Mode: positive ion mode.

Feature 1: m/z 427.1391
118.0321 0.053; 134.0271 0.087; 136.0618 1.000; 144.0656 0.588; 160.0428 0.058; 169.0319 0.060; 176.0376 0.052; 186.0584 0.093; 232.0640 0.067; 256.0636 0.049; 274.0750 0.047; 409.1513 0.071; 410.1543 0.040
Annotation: Ion C16H23N6O6S+, likely [M+H]+ of C16H22N6O6S; structure open. Likely class: 5'-deoxyribonucleosides. (p = 0.93). Retention 0.7 min.
Assigned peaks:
m/z 118.0321 C4H8NOS+
m/z 134.0271 C4H8NO2S+
m/z 136.0618 C5H6N5+
m/z 144.0656 C6H10NO3+
m/z 160.0428 C6H10NO2S+
m/z 169.0319 C8H9O2S+
m/z 176.0376 C6H10NO3S+
m/z 186.0584 C8H12NO2S+
m/z 256.0636 C11H14NO4S+
Candidates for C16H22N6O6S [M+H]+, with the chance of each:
CC(=O)NC(CCSCC1OC(n2cnc3c(N)ncnc32)C(O)C1O)C(=O)O (in silico) 0.21
not listed 0.79

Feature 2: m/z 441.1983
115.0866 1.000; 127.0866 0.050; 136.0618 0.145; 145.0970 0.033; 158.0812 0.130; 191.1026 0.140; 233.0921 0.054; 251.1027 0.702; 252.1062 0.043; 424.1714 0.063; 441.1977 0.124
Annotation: Ion C19H29N4O8+, likely [M+H]+ of C19H28N4O8; structure open. Likely class: Carboxylic acids and derivatives. (p = 0.99). Retention 1.6 min.
Assigned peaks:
m/z 115.0866 C5H11N2O+
m/z 127.0866 C6H11N2O+
m/z 158.0812 C7H12NO3+
m/z 191.1026 C7H15N2O4+
m/z 233.0921 C12H13N2O3+
m/z 251.1027 C12H15N2O4+
m/z 424.1714 C19H26N3O8+
m/z 441.1977 C19H29N4O8+ precursor
Candidates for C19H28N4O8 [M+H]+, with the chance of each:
CC(=O)N(O)CCCC(NC(=O)C(CCCN)NC(=O)c1cccc(O)c1O)C(=O)O (in silico) 0.12
not listed 0.88

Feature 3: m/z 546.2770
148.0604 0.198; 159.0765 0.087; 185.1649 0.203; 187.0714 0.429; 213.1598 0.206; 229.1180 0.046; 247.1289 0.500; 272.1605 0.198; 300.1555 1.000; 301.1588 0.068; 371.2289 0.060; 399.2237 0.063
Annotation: Ion C23H40N5O10+, likely [M+H]+ of C23H39N5O10; structure open. (p = 0.98). Retention 1.7 min.
Assigned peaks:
m/z 148.0604 C5H10NO4+
m/z 159.0765 C6H11N2O3+
m/z 185.1649 C10H21N2O+
m/z 187.0714 C7H11N2O4+
m/z 213.1598 C11H21N2O2+
m/z 229.1180 C10H17N2O4+
m/z 247.1289 C10H19N2O5+
m/z 272.1605 C12H22N3O4+
m/z 300.1555 C13H22N3O5+

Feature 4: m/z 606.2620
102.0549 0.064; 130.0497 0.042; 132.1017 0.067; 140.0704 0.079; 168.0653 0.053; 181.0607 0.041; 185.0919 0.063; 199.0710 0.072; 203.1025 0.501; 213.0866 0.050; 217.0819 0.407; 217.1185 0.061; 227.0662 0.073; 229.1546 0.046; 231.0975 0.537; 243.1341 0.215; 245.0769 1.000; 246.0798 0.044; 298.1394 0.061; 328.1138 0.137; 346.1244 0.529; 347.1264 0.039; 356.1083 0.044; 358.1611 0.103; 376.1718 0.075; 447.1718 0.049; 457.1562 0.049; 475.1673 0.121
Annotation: Ion C24H40N5O13+, likely [M+H]+ of C24H39N5O13; structure open. Likely class: Carboxylic acids and derivatives. (p = 0.98). Retention 1.8 min.
Assigned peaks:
m/z 102.0549 C4H8NO2+
m/z 130.0497 C5H8NO3+
m/z 132.1017 C6H14NO2+
m/z 140.0704 C7H10NO2+
m/z 168.0653 C8H10NO3+
m/z 181.0607 C8H9N2O3+
m/z 185.0919 C8H13N2O3+
m/z 199.0710 C8H11N2O4+
m/z 203.1025 C8H15N2O4+
m/z 213.0866 C9H13N2O4+
m/z 217.0819 C8H13N2O5+
m/z 217.1185 C9H17N2O4+
m/z 227.0662 C9H11N2O5+
m/z 229.1546 C11H21N2O3+
m/z 231.0975 C9H15N2O5+
m/z 243.1341 C11H19N2O4+
m/z 245.0769 C9H13N2O6+
m/z 298.1394 C13H20N3O5+
m/z 328.1138 C13H18N3O7+
m/z 346.1244 C13H20N3O8+
m/z 356.1083 C14H18N3O8+
m/z 358.1611 C15H24N3O7+
m/z 376.1718 C15H26N3O8+
m/z 447.1718 C17H27N4O10+
m/z 457.1562 C18H25N4O10+
m/z 475.1673 C18H27N4O11+
Candidates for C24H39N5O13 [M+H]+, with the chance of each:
CCC(C)C(NC(=O)C(CCC(=O)O)NC(=O)C(CC(=O)O)NC(=O)C(CCC(=O)O)NC(=O)C(N)C(C)O)C(=O)O (in silico) 0.06
CC(C)CC(NC(=O)C(CCC(=O)O)NC(=O)C(CC(=O)O)NC(=O)C(CCC(=O)O)NC(=O)C(N)C(C)O)C(=O)O (in silico) 0.04
not listed 0.90

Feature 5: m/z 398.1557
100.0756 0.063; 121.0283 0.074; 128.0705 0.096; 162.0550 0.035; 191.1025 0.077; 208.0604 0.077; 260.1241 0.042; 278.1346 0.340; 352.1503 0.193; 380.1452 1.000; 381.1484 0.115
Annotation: Ion C17H24N3O8+, likely [M+H]+ of C17H23N3O8; structure open. Likely class: Carboxylic acids and derivatives. (p = 0.94). Retention 1.8 min.
Assigned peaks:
m/z 100.0756 C5H10NO+
m/z 121.0283 C7H5O2+
m/z 128.0705 C6H10NO2+
m/z 191.1025 C7H15N2O4+
m/z 208.0604 C10H10NO4+
m/z 260.1241 C10H18N3O5+
m/z 278.1346 C10H20N3O6+
m/z 352.1503 C16H22N3O6+
m/z 380.1452 C17H22N3O7+

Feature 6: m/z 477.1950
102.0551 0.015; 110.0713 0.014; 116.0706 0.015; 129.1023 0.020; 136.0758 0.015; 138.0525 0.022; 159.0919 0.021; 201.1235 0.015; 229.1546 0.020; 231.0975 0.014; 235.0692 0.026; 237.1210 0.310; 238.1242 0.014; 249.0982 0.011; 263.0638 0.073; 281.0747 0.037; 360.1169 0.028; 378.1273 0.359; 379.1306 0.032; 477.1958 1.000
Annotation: Ion C20H30N4NaO8+, likely [M+Na]+ of C20H30N4O8; structure open. Likely class: Polypeptides. (p = 0.98). Retention 1.8 min.
Assigned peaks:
m/z 102.0551 C4H8NO2+
m/z 116.0706 C5H10NO2+
m/z 129.1023 C6H13N2O+
m/z 136.0758 C8H10NO+
m/z 138.0525 C5H9NNaO2+
m/z 159.0919 C10H11N2+
m/z 201.1235 C9H17N2O3+
m/z 229.1546 C11H21N2O3+
m/z 235.0692 C9H12N2NaO4+
m/z 237.1210 C10H18N2NaO3+
m/z 263.0638 C10H12N2NaO5+
m/z 281.0747 C10H14N2NaO6+
m/z 360.1169 C15H19N3NaO6+
m/z 378.1273 C15H21N3NaO7+
m/z 477.1958 C20H30N4NaO8+ precursor
Candidates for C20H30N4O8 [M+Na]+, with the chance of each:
CC(C)C(NC(=O)C1CCCN1C(=O)C(CCC(=O)O)NC(=O)C1CCC(=O)N1)C(=O)O (in silico) 0.17
not listed 0.83

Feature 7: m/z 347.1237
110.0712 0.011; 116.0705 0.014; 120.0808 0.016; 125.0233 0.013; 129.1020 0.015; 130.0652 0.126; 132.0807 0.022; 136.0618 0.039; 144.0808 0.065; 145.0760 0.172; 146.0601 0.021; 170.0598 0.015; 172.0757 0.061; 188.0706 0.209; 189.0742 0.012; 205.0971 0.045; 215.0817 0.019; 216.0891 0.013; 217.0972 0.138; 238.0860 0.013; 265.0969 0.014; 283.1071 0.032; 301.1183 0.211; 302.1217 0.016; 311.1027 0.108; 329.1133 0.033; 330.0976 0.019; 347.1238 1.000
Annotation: Ion C17H19N2O6+, likely [M+H]+ of C17H18N2O6; structure open. (p = 0.90). Retention 1.8 min.
Assigned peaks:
m/z 116.0705 C5H10NO2+
m/z 120.0808 C8H10N+
m/z 125.0233 C6H5O3+
m/z 129.1020 C6H13N2O+
m/z 130.0652 C9H8N+
m/z 132.0807 C9H10N+
m/z 144.0808 C10H10N+
m/z 145.0760 C9H9N2+
m/z 146.0601 C9H8NO+
m/z 170.0598 C11H8NO+
m/z 172.0757 C11H10NO+
m/z 188.0706 C11H10NO2+
m/z 205.0971 C11H13N2O2+
m/z 215.0817 C12H11N2O2+
m/z 217.0972 C12H13N2O2+
m/z 238.0860 C15H12NO2+
m/z 265.0969 C16H13N2O2+
m/z 283.1071 C16H15N2O3+
m/z 301.1183 C16H17N2O4+
m/z 311.1027 C17H15N2O4+
m/z 329.1133 C17H17N2O5+
m/z 330.0976 C17H16NO6+
m/z 347.1238 C17H19N2O6+ precursor

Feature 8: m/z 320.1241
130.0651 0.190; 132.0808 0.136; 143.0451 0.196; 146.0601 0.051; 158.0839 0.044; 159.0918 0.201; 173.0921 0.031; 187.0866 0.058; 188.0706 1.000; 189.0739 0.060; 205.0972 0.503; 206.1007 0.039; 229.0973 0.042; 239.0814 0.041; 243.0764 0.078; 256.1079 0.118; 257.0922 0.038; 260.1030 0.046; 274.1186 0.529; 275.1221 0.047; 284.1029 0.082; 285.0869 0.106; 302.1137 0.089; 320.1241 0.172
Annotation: Ion formula C15H18N3O5+; adduct and structure open. Likely class: Carboxylic acids and derivatives. (p = 1.00). Retention 1.9 min.
Assigned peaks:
m/z 130.0651 C9H8N+
m/z 132.0808 C9H10N+
m/z 143.0451 C5H7N2O3+
m/z 146.0601 C9H8NO+
m/z 159.0918 C10H11N2+
m/z 187.0866 C11H11N2O+
m/z 188.0706 C11H10NO2+
m/z 205.0972 C11H13N2O2+
m/z 229.0973 C13H13N2O2+
m/z 239.0814 C14H11N2O2+
m/z 243.0764 C13H11N2O3+
m/z 256.1079 C14H14N3O2+
m/z 260.1030 C13H14N3O3+
m/z 274.1186 C14H16N3O3+
m/z 284.1029 C15H14N3O3+
m/z 285.0869 C15H13N2O4+
m/z 302.1137 C15H16N3O4+
m/z 320.1241 C15H18N3O5+ precursor

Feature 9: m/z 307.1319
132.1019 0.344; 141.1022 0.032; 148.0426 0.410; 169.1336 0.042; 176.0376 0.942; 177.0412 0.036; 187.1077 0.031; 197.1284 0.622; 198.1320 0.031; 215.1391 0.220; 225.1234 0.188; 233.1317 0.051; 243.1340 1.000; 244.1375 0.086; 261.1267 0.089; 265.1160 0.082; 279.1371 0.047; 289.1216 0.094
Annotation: Ion C12H23N2O5S+, likely [M+H]+ of C12H22N2O5S; structure open. (p = 0.99). Retention 1.9 min.
Assigned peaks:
m/z 132.1019 C6H14NO2+
m/z 148.0426 C5H10NO2S+
m/z 169.1336 C9H17N2O+
m/z 176.0376 C6H10NO3S+
m/z 197.1284 C10H17N2O2+
m/z 215.1391 C10H19N2O3+
m/z 225.1234 C11H17N2O3+
m/z 233.1317 C10H21N2O2S+
m/z 243.1340 C11H19N2O4+
m/z 261.1267 C11H21N2O3S+
m/z 279.1371 C11H23N2O4S+
m/z 289.1216 C12H21N2O4S+

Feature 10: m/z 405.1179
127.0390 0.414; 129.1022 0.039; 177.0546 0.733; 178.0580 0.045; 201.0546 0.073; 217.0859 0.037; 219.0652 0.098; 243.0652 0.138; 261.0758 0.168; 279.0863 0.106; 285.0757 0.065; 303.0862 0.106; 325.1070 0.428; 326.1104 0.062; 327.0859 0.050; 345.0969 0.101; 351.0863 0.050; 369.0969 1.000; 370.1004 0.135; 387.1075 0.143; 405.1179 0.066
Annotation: Ion C20H21O9+, likely [M+H]+ of C20H20O9; structure open. (p = 0.98). Retention 1.9 min.
Assigned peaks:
m/z 127.0390 C6H7O3+
m/z 177.0546 C10H9O3+
m/z 201.0546 C12H9O3+
m/z 219.0652 C12H11O4+
m/z 243.0652 C14H11O4+
m/z 261.0758 C14H13O5+
m/z 279.0863 C14H15O6+
m/z 285.0757 C16H13O5+
m/z 303.0862 C16H15O6+
m/z 325.1070 C19H17O5+
m/z 327.0859 C18H15O6+
m/z 345.0969 C18H17O7+
m/z 351.0863 C20H15O6+
m/z 369.0969 C20H17O7+
m/z 387.1075 C20H19O8+
m/z 405.1179 C20H21O9+ precursor

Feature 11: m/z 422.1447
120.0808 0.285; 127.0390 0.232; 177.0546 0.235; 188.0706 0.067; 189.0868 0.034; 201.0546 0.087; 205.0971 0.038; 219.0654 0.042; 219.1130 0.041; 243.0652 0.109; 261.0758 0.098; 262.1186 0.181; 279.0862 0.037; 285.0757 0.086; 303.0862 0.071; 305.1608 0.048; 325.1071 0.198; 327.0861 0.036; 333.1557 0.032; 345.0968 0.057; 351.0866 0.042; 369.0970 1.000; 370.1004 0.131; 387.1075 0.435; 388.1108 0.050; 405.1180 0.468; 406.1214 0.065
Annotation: Ion formula C20H24NO9+; adduct and structure open. (p = 0.99). Retention 2.0 min.
Assigned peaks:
m/z 127.0390 C6H7O3+
m/z 177.0546 C10H9O3+
m/z 188.0706 C11H10NO2+
m/z 201.0546 C12H9O3+
m/z 219.0654 C12H11O4+
m/z 243.0652 C14H11O4+
m/z 261.0758 C14H13O5+
m/z 262.1186 C15H18O4+•
m/z 285.0757 C16H13O5+
m/z 303.0862 C16H15O6+
m/z 325.1071 C19H17O5+
m/z 345.0968 C18H17O7+
m/z 351.0866 C20H15O6+
m/z 369.0970 C20H17O7+
m/z 387.1075 C20H19O8+
m/z 405.1180 C20H21O9+

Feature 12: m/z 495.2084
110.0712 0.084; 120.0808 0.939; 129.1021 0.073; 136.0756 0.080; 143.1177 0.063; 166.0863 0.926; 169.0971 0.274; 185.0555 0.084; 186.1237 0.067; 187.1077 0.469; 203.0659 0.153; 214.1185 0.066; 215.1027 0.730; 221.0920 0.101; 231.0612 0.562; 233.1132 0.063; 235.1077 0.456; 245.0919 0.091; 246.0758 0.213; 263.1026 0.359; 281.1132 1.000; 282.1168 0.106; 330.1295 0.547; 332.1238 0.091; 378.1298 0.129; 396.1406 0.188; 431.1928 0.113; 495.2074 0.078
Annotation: Ion C22H31N4O9+, likely [M+H]+ of C22H30N4O9; structure open. Likely class: Polypeptides. (p = 1.00). Retention 2.0 min.
Assigned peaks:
m/z 110.0712 C5H8N3+
m/z 120.0808 C8H10N+
m/z 129.1021 C6H13N2O+
m/z 136.0756 C8H10NO+
m/z 143.1177 C7H15N2O+
m/z 166.0863 C9H12NO2+
m/z 169.0971 C8H13N2O2+
m/z 185.0555 C7H9N2O4+
m/z 186.1237 C8H16N3O2+
m/z 187.1077 C8H15N2O3+
m/z 203.0659 C7H11N2O5+
m/z 214.1185 C9H16N3O3+
m/z 215.1027 C9H15N2O4+
m/z 221.0920 C11H13N2O3+
m/z 231.0612 C8H11N2O6+
m/z 233.1132 C9H17N2O5+
m/z 235.1077 C12H15N2O3+
m/z 245.0919 C13H13N2O3+
m/z 246.0758 C13H12NO4+
m/z 263.1026 C13H15N2O4+
m/z 281.1132 C13H17N2O5+
m/z 330.1295 C13H20N3O7+
m/z 332.1238 C16H18N3O5+
m/z 378.1298 C17H20N3O7+
m/z 396.1406 C17H22N3O8+
m/z 431.1928 C21H27N4O6+
m/z 495.2074 C22H31N4O9+ precursor
Candidates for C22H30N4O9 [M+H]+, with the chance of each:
CC(C)C(N)C(=O)NC(CC(=O)O)C(=O)NC(CC(=O)O)C(=O)NC(Cc1ccccc1)C(=O)O (in silico) 0.16
not listed 0.84

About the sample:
Sample origin: Streptomyces sp.
Acquired on: Q Exactive
Study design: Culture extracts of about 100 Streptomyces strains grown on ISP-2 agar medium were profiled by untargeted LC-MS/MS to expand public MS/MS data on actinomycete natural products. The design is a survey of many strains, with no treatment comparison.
This injection: extract: methanol; time: 14 days; medium: ISP-2 agar; method: C18 reversed phase, positive mode DDA, Q Exactive; material: culture extract
Data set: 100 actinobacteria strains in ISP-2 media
